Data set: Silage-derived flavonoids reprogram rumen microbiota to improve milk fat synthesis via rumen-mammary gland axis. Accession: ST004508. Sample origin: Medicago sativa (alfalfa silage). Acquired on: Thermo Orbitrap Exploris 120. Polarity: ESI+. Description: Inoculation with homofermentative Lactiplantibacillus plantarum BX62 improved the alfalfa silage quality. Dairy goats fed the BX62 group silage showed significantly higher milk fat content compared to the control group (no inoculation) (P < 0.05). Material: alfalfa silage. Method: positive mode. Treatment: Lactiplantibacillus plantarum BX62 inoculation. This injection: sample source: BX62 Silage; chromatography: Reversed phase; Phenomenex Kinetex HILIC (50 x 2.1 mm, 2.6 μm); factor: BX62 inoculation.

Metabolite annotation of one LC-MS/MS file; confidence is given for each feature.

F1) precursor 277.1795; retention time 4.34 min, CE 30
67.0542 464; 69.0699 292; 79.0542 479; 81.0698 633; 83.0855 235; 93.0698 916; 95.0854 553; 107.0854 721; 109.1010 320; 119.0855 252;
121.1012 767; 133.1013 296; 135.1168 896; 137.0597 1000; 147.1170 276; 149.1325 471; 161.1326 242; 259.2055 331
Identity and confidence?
The ion is C17H25O3+. Estimated probability 1.00.
Assigned peaks: 67.0542: C5H7+; 69.0699: C5H9+; 79.0542: C6H7+; 81.0698: C6H9+; 83.0855: C6H11+; 93.0698: C7H9+; 95.0854: C7H11+; 107.0854: C8H11+; 109.1010: C8H13+; 119.0855: C9H11+; 121.1012: C9H13+; 133.1013: C10H13+; 135.1168: C10H15+; 137.0597: C8H9O2+; 147.1170: C11H15+; 149.1325: C11H17+; 161.1326: C12H17+

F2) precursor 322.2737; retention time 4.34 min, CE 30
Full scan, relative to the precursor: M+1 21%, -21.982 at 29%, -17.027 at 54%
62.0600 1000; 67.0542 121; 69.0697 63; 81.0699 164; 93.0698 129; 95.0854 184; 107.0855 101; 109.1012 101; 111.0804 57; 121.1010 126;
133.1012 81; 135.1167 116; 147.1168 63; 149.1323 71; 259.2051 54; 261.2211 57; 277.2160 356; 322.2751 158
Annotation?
N-acylethanolamine; NAE 18:3; C20H35NO2; [M+H]+. The chain is known only by its carbons and double bonds.
Assigned peaks: 62.0600: C2H8NO+; 67.0542: C5H7+; 69.0697: C5H9+; 81.0699: C6H9+; 93.0698: C7H9+; 95.0854: C7H11+; 107.0855: C8H11+; 109.1012: C8H13+; 111.0804: C7H11O+; 121.1010: C9H13+; 133.1012: C10H13+; 135.1167: C10H15+; 147.1168: C11H15+; 149.1323: C11H17+; 259.2051: C18H27O+; 261.2211: C18H29O+; 277.2160: C18H29O2+; 322.2751: C20H36NO2+ precursor

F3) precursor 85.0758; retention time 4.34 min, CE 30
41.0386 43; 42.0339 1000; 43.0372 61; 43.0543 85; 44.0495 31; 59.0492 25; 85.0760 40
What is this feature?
Ion C4H9N2+, likely [M+H]+ of C4H8N2; structure open. Estimated probability 0.92.
Assigned peaks: 41.0386: C3H5+; 42.0339: C2H4N+; 43.0543: C3H7+; 85.0760: C4H9N2+ precursor

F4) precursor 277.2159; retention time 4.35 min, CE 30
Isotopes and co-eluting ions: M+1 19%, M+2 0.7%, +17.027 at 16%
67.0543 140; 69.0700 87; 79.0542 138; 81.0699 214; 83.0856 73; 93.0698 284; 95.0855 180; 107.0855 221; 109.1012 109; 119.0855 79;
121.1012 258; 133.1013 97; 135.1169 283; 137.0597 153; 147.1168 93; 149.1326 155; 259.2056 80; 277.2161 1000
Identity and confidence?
The ion is C18H29O2+. Estimated probability 1.00.
Assigned peaks: 67.0543: C5H7+; 69.0700: C5H9+; 79.0542: C6H7+; 81.0699: C6H9+; 83.0856: C6H11+; 93.0698: C7H9+; 95.0855: C7H11+; 107.0855: C8H11+; 109.1012: C8H13+; 119.0855: C9H11+; 121.1012: C9H13+; 133.1013: C10H13+; 135.1169: C10H15+; 137.0597: C8H9O2+; 147.1168: C11H15+; 149.1326: C11H17+; 259.2056: C18H27O+; 277.2161: C18H29O2+ precursor

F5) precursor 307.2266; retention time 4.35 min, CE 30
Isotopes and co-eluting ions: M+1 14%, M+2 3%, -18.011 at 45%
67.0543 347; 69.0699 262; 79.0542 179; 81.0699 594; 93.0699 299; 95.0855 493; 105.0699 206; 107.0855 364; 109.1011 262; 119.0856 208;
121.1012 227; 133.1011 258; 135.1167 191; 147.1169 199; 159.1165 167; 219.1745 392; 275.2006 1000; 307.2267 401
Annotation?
The ion is C19H31O3+. Estimated probability 1.00.
Assigned peaks: 67.0543: C5H7+; 69.0699: C5H9+; 79.0542: C6H7+; 81.0699: C6H9+; 93.0699: C7H9+; 95.0855: C7H11+; 105.0699: C8H9+; 107.0855: C8H11+; 109.1011: C8H13+; 119.0856: C9H11+; 121.1012: C9H13+; 133.1011: C10H13+; 135.1167: C10H15+; 147.1169: C11H15+; 159.1165: C12H15+; 219.1745: C15H23O+; 275.2006: C18H27O2+; 307.2267: C19H31O3+ precursor
Structure candidates for C19H30O3 [M+H]+, most likely first: CCC=CCC1C(=O)C=CC1CCCCCCCC(=O)OC 0.10; not listed 0.90

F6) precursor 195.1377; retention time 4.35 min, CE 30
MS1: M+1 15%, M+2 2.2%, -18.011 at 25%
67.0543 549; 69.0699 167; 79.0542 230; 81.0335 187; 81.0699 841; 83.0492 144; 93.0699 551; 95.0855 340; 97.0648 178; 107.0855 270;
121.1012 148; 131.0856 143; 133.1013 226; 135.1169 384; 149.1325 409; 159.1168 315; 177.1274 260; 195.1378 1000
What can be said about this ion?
The ion is C12H19O2+. Estimated probability 1.00.
Assigned peaks: 67.0543: C5H7+; 69.0699: C5H9+; 79.0542: C6H7+; 81.0335: C5H5O+; 81.0699: C6H9+; 83.0492: C5H7O+; 93.0699: C7H9+; 95.0855: C7H11+; 97.0648: C6H9O+; 107.0855: C8H11+; 121.1012: C9H13+; 131.0856: C10H11+; 133.1013: C10H13+; 135.1169: C10H15+; 149.1325: C11H17+; 159.1168: C12H15+; 177.1274: C12H17O+; 195.1378: C12H19O2+ precursor

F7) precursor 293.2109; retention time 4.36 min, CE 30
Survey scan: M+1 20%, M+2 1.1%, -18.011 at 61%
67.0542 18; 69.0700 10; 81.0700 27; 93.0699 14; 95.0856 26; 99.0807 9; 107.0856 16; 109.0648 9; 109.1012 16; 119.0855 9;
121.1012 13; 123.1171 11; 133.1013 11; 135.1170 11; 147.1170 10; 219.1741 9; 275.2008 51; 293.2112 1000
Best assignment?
The ion is C18H29O3+. Class: Fatty Acyls. Estimated probability 1.00.
Assigned peaks: 67.0542: C5H7+; 69.0700: C5H9+; 81.0700: C6H9+; 93.0699: C7H9+; 95.0856: C7H11+; 99.0807: C6H11O+; 107.0856: C8H11+; 109.0648: C7H9O+; 109.1012: C8H13+; 119.0855: C9H11+; 121.1012: C9H13+; 123.1171: C9H15+; 133.1013: C10H13+; 135.1170: C10H15+; 147.1170: C11H15+; 219.1741: C15H23O+; 275.2008: C18H27O2+; 293.2112: C18H29O3+ precursor

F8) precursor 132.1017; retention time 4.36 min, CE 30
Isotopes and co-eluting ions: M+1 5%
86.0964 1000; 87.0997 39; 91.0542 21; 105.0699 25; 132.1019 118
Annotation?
The ion is C6H14NO2+. Class: Carboxylic acids and derivatives. Estimated probability 1.00.
Assigned peaks: 86.0964: C5H12N+; 132.1019: C6H14NO2+ precursor

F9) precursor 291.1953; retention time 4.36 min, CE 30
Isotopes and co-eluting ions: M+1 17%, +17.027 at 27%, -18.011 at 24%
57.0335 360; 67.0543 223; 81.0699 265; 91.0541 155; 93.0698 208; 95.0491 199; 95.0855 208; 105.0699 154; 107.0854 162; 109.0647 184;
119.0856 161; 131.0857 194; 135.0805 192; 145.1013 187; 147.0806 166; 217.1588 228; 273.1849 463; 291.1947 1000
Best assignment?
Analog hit: FA 18:3;O2 | [M+H-H2O]+ | delta -2.0157 | -H2. Ion formula C18H27O3+. The scaffold is a hypothesis.
Assigned peaks: 57.0335: C3H5O+; 67.0543: C5H7+; 81.0699: C6H9+; 91.0541: C7H7+; 93.0698: C7H9+; 95.0491: C6H7O+; 95.0855: C7H11+; 105.0699: C8H9+; 107.0854: C8H11+; 109.0647: C7H9O+; 119.0856: C9H11+; 131.0857: C10H11+; 135.0805: C9H11O+; 145.1013: C11H13+; 147.0806: C10H11O+; 273.1849: C18H25O2+; 291.1947: C18H27O3+ precursor

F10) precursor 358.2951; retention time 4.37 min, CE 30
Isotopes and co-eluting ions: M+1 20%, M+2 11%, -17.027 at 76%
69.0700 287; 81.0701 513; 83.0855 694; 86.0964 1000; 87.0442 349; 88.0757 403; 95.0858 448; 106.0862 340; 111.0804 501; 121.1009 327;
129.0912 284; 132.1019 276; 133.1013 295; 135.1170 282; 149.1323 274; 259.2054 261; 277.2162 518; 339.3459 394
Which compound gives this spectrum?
Best ion formula, uncertain: C20H40NO4+. Estimated probability 0.70.
Assigned peaks: 69.0700: C5H9+; 81.0701: C6H9+; 83.0855: C6H11+; 87.0442: C4H7O2+; 95.0858: C7H11+; 111.0804: C7H11O+; 121.1009: C9H13+; 129.0912: C7H13O2+; 133.1013: C10H13+; 135.1170: C10H15+; 149.1323: C11H17+; 259.2054: C18H27O+; 277.2162: C18H29O2+

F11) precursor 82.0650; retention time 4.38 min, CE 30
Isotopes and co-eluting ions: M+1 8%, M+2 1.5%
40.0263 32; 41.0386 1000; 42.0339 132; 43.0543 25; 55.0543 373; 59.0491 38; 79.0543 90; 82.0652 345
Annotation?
The ion is C5H8N+. Estimated probability 0.99.
Assigned peaks: 41.0386: C3H5+; 42.0339: C2H4N+; 55.0543: C4H7+; 82.0652: C5H8N+ precursor

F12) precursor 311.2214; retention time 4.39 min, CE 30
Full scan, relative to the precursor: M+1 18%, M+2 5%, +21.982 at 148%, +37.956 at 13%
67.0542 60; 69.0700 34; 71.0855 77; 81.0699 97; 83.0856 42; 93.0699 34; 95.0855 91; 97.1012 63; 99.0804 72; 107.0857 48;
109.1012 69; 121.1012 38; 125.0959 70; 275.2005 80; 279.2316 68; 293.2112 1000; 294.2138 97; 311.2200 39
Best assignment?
The ion is C18H31O4+. Estimated probability 1.00.
Assigned peaks: 67.0542: C5H7+; 71.0855: C5H11+; 81.0699: C6H9+; 83.0856: C6H11+; 95.0855: C7H11+; 97.1012: C7H13+; 99.0804: C6H11O+; 107.0857: C8H11+; 109.1012: C8H13+; 125.0959: C8H13O+; 275.2005: C18H27O2+; 293.2112: C18H29O3+; 311.2200: C18H31O4+ precursor

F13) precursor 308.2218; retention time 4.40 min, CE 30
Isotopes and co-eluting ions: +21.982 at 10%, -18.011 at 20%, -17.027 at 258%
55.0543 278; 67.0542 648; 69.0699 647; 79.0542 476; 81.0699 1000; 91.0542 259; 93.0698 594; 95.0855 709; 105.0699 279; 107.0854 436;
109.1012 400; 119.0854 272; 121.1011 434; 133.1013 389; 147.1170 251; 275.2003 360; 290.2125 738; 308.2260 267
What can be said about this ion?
The ion is C18H30NO3+. Estimated probability 0.99.
Assigned peaks: 55.0543: C4H7+; 67.0542: C5H7+; 69.0699: C5H9+; 79.0542: C6H7+; 81.0699: C6H9+; 91.0542: C7H7+; 93.0698: C7H9+; 95.0855: C7H11+; 105.0699: C8H9+; 107.0854: C8H11+; 109.1012: C8H13+; 119.0854: C9H11+; 121.1011: C9H13+; 133.1013: C10H13+; 147.1170: C11H15+

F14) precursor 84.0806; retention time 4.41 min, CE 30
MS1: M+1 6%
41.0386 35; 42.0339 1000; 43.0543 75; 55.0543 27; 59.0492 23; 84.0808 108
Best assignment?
The ion is C5H10N+. Class: Organonitrogen compounds. Estimated probability 0.99.
Assigned peaks: 42.0339: C2H4N+; 43.0543: C3H7+; 84.0808: C5H10N+ precursor

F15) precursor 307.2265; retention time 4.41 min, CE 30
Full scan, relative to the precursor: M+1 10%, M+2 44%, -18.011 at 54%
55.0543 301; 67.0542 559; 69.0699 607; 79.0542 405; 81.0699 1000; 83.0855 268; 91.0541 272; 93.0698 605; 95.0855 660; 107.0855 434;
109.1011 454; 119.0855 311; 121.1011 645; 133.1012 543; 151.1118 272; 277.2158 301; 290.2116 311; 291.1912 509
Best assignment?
The ion is C19H31O3+. Estimated probability 1.00.
Assigned peaks: 55.0543: C4H7+; 67.0542: C5H7+; 69.0699: C5H9+; 79.0542: C6H7+; 81.0699: C6H9+; 83.0855: C6H11+; 91.0541: C7H7+; 93.0698: C7H9+; 95.0855: C7H11+; 107.0855: C8H11+; 109.1011: C8H13+; 119.0855: C9H11+; 121.1011: C9H13+; 133.1012: C10H13+; 151.1118: C10H15O+; 277.2158: C18H29O2+

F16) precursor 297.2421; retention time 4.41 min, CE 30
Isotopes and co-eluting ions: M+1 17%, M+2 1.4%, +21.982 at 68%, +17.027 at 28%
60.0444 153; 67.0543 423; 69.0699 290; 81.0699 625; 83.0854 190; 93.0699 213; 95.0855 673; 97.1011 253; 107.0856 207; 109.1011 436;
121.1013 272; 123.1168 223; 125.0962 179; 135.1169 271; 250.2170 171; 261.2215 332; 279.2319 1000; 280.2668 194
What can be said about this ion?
The ion is C18H33O3+. Estimated probability 1.00.
Assigned peaks: 67.0543: C5H7+; 69.0699: C5H9+; 81.0699: C6H9+; 83.0854: C6H11+; 93.0699: C7H9+; 95.0855: C7H11+; 97.1011: C7H13+; 107.0856: C8H11+; 109.1011: C8H13+; 121.1013: C9H13+; 123.1168: C9H15+; 125.0962: C8H13O+; 135.1169: C10H15+; 261.2215: C18H29O+; 279.2319: C18H31O2+

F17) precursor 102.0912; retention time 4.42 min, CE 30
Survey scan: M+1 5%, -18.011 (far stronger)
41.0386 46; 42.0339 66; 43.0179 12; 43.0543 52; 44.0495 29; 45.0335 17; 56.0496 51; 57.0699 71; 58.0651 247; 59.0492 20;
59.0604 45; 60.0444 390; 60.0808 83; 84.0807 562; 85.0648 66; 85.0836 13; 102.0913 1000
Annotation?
The ion is C5H12NO+. Estimated probability 1.00.
Assigned peaks: 41.0386: C3H5+; 42.0339: C2H4N+; 43.0543: C3H7+; 44.0495: C2H6N+; 56.0496: C3H6N+; 57.0699: C4H9+; 58.0651: C3H8N+; 60.0444: C2H6NO+; 60.0808: C3H10N+; 84.0807: C5H10N+; 85.0648: C5H9O+; 102.0913: C5H12NO+ precursor

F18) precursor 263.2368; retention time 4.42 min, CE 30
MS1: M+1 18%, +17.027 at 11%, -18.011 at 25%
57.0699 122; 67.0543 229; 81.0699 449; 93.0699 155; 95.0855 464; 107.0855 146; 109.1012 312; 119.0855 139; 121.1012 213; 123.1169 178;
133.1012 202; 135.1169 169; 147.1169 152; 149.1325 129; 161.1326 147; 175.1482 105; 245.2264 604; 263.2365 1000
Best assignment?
The ion is C18H31O+. Class: Fatty Acyls. Estimated probability 1.00.
Assigned peaks: 57.0699: C4H9+; 67.0543: C5H7+; 81.0699: C6H9+; 93.0699: C7H9+; 95.0855: C7H11+; 107.0855: C8H11+; 109.1012: C8H13+; 119.0855: C9H11+; 121.1012: C9H13+; 123.1169: C9H15+; 133.1012: C10H13+; 135.1169: C10H15+; 147.1169: C11H15+; 149.1325: C11H17+; 161.1326: C12H17+; 175.1482: C13H19+; 245.2264: C18H29+; 263.2365: C18H31O+ precursor

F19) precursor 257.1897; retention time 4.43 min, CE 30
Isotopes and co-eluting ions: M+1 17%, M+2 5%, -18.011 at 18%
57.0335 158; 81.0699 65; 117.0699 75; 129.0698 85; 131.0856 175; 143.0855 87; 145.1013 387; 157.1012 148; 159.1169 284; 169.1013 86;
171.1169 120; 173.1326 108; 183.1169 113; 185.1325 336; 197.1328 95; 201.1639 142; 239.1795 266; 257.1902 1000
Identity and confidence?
The ion is C18H25O+. Estimated probability 1.00.
Assigned peaks: 57.0335: C3H5O+; 81.0699: C6H9+; 117.0699: C9H9+; 129.0698: C10H9+; 131.0856: C10H11+; 143.0855: C11H11+; 145.1013: C11H13+; 157.1012: C12H13+; 159.1169: C12H15+; 169.1013: C13H13+; 171.1169: C13H15+; 173.1326: C13H17+; 183.1169: C14H15+; 185.1325: C14H17+; 197.1328: C15H17+; 201.1639: C15H21+; 239.1795: C18H23+; 257.1902: C18H25O+ precursor

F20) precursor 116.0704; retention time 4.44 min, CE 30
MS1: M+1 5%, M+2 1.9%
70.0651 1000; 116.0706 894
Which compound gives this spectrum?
Proline, O=C(O)C1CCCN1; C5H9NO2, [M+H]+. No standard was run. Class: Carboxylic acids and derivatives. Estimated probability 0.92.
Assigned peaks: 70.0651: C4H8N+ pyrrolinium (proline/pyrrolidine immonium); 116.0706: C5H10NO2+ precursor
Structure candidates for C5H9NO2 [M+H]+, most likely first: Proline, O=C(O)C1CCCN1 0.92; not listed 0.08

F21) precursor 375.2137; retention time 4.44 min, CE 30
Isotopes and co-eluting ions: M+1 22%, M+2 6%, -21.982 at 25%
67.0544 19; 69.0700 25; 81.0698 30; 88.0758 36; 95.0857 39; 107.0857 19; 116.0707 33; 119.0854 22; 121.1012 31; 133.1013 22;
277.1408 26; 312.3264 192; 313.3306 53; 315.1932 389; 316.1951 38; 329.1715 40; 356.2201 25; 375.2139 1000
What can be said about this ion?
Ion C20H32NaO5+, likely [M+Na]+ of C20H32O5; structure open. Estimated probability 0.91.
Assigned peaks: 67.0544: C5H7+; 69.0700: C5H9+; 81.0698: C6H9+; 95.0857: C7H11+; 107.0857: C8H11+; 119.0854: C9H11+; 121.1012: C9H13+; 133.1013: C10H13+; 277.1408: C14H22NaO4+; 315.1932: C18H28NaO3+; 329.1715: C18H26NaO4+; 375.2139: C20H32NaO5+ precursor

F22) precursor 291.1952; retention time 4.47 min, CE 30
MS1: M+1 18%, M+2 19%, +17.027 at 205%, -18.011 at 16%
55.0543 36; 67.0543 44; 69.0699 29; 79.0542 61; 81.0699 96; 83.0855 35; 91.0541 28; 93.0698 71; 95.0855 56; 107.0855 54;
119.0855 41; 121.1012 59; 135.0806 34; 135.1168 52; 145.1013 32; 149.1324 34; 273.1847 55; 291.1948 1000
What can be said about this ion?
The ion is C18H27O3+. Estimated probability 1.00.
Assigned peaks: 55.0543: C4H7+; 67.0543: C5H7+; 69.0699: C5H9+; 79.0542: C6H7+; 81.0699: C6H9+; 83.0855: C6H11+; 91.0541: C7H7+; 93.0698: C7H9+; 95.0855: C7H11+; 107.0855: C8H11+; 119.0855: C9H11+; 121.1012: C9H13+; 135.0806: C9H11O+; 135.1168: C10H15+; 145.1013: C11H13+; 149.1324: C11H17+; 273.1847: C18H25O2+; 291.1948: C18H27O3+ precursor

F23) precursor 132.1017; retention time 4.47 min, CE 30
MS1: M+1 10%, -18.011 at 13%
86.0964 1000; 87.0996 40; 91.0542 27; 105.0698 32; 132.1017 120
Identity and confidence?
The ion is C6H14NO2+. Class: Carboxylic acids and derivatives. Estimated probability 1.00.
Assigned peaks: 86.0964: C5H12N+; 132.1017: C6H14NO2+ precursor

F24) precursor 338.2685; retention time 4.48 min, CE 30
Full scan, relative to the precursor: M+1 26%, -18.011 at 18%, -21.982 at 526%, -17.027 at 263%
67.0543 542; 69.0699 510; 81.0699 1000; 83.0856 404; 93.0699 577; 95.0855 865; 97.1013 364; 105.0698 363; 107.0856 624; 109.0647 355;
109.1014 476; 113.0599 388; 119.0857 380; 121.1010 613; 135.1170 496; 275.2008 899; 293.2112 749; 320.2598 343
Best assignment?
The ion is C20H36NO3+. Estimated probability 0.99.
Assigned peaks: 67.0543: C5H7+; 69.0699: C5H9+; 81.0699: C6H9+; 83.0856: C6H11+; 93.0699: C7H9+; 95.0855: C7H11+; 97.1013: C7H13+; 105.0698: C8H9+; 107.0856: C8H11+; 109.0647: C7H9O+; 109.1014: C8H13+; 113.0599: C6H9O2+; 119.0857: C9H11+; 121.1010: C9H13+; 135.1170: C10H15+; 275.2008: C18H27O2+; 293.2112: C18H29O3+

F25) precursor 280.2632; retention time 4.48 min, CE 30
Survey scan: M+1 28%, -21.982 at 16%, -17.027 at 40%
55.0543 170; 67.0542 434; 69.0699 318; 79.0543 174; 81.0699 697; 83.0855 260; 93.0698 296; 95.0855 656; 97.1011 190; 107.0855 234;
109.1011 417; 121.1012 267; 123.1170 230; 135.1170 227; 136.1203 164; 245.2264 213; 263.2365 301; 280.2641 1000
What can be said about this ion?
The ion is C18H34NO+. Class: Fatty Acyls. Estimated probability 1.00.
Assigned peaks: 55.0543: C4H7+; 67.0542: C5H7+; 69.0699: C5H9+; 79.0543: C6H7+; 81.0699: C6H9+; 83.0855: C6H11+; 93.0698: C7H9+; 95.0855: C7H11+; 97.1011: C7H13+; 107.0855: C8H11+; 109.1011: C8H13+; 121.1012: C9H13+; 123.1170: C9H15+; 135.1170: C10H15+; 245.2264: C18H29+; 263.2365: C18H31O+; 280.2641: C18H34NO+ precursor

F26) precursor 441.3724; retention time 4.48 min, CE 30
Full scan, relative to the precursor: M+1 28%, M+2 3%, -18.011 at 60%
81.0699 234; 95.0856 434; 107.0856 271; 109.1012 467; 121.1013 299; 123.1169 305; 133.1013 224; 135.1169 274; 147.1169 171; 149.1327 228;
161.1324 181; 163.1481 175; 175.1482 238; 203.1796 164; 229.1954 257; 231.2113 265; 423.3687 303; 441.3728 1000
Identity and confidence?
Tentative: 22-Hydoxy-2-hopen-1-one (C30H48O2, [M+H]+), CC(C)(O)C1CCC2(C)C1CCC1(C)C2CCC2C3(C)C(=O)C=CC(C)(C)C3CCC21C, or a close isomer. Ambiguous: Soyaspongenol C (CC1(C)C=CC2(C)CCC3(C)C(=CCC4C5(C)CCC(O)C(C)(CO)C5CCC43C)C2C1) fits too.
Assigned peaks: 81.0699: C6H9+; 95.0856: C7H11+; 107.0856: C8H11+; 109.1012: C8H13+; 121.1013: C9H13+; 123.1169: C9H15+; 133.1013: C10H13+; 135.1169: C10H15+; 147.1169: C11H15+; 149.1327: C11H17+; 161.1324: C12H17+; 163.1481: C12H19+; 175.1482: C13H19+; 203.1796: C15H23+; 231.2113: C17H27+; 441.3728: C30H49O2+ precursor

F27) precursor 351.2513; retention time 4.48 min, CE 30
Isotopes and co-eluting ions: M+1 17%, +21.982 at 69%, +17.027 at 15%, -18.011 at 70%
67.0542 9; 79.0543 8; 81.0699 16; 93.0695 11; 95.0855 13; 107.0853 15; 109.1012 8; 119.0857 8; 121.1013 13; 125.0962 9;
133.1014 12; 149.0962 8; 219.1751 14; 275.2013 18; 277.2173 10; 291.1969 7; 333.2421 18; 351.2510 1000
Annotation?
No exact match. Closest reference: FA 18:4;O ([M+H]+ 293.2111), shifted by +58.0419 (+C3H6O). So [M+H]+ of C21H34O4. The formula is firmer than the structure.
Assigned peaks: 67.0542: C5H7+; 79.0543: C6H7+; 81.0699: C6H9+; 93.0695: C7H9+; 95.0855: C7H11+; 107.0853: C8H11+; 109.1012: C8H13+; 119.0857: C9H11+; 121.1013: C9H13+; 125.0962: C8H13O+; 133.1014: C10H13+; 149.0962: C10H13O+; 219.1751: C15H23O+; 275.2013: C18H27O2+; 333.2421: C21H33O3+; 351.2510: C21H35O4+ precursor

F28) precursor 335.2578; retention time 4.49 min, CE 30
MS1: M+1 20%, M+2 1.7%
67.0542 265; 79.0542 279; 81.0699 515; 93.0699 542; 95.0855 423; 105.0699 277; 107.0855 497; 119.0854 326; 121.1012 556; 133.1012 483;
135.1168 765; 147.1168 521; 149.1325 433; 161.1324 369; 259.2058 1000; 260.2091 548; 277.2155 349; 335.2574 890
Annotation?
The ion is C21H35O3+. Estimated probability 1.00.
Assigned peaks: 67.0542: C5H7+; 79.0542: C6H7+; 81.0699: C6H9+; 93.0699: C7H9+; 95.0855: C7H11+; 105.0699: C8H9+; 107.0855: C8H11+; 119.0854: C9H11+; 121.1012: C9H13+; 133.1012: C10H13+; 135.1168: C10H15+; 147.1168: C11H15+; 149.1325: C11H17+; 161.1324: C12H17+; 259.2058: C18H27O+; 277.2155: C18H29O2+; 335.2574: C21H35O3+ precursor

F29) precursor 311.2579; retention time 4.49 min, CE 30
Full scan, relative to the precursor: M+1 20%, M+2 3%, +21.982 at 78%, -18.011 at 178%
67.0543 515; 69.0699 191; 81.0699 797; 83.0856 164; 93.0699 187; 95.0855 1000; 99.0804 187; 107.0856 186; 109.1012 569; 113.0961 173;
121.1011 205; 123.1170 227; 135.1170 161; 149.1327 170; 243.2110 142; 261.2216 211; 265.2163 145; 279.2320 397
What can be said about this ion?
The ion is C19H35O3+. Estimated probability 1.00.
Assigned peaks: 67.0543: C5H7+; 69.0699: C5H9+; 81.0699: C6H9+; 83.0856: C6H11+; 93.0699: C7H9+; 95.0855: C7H11+; 99.0804: C6H11O+; 107.0856: C8H11+; 109.1012: C8H13+; 113.0961: C7H13O+; 121.1011: C9H13+; 123.1170: C9H15+; 135.1170: C10H15+; 149.1327: C11H17+; 243.2110: C18H27+; 261.2216: C18H29O+; 265.2163: C17H29O2+; 279.2320: C18H31O2+
